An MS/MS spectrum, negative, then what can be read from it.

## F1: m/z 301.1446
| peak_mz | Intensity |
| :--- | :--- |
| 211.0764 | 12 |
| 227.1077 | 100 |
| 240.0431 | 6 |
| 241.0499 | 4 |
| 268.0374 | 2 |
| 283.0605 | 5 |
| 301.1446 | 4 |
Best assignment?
The ion is C18H21O4-. Confidence 0.98. Collision energy 27.5.
Peak assignments: m/z 211.0764 C14H11O2- loss of C4H10O2; m/z 227.1077 C15H15O2- loss of C3H6O2; m/z 301.1446 C18H21O4- precursor

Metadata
Species named by the depositors: Selaginella moellendorffii
Instrument: Q Exactive
Dataset: Reference metabolome of Selaginella moellendorffii, several tissues, redundant spectra removed
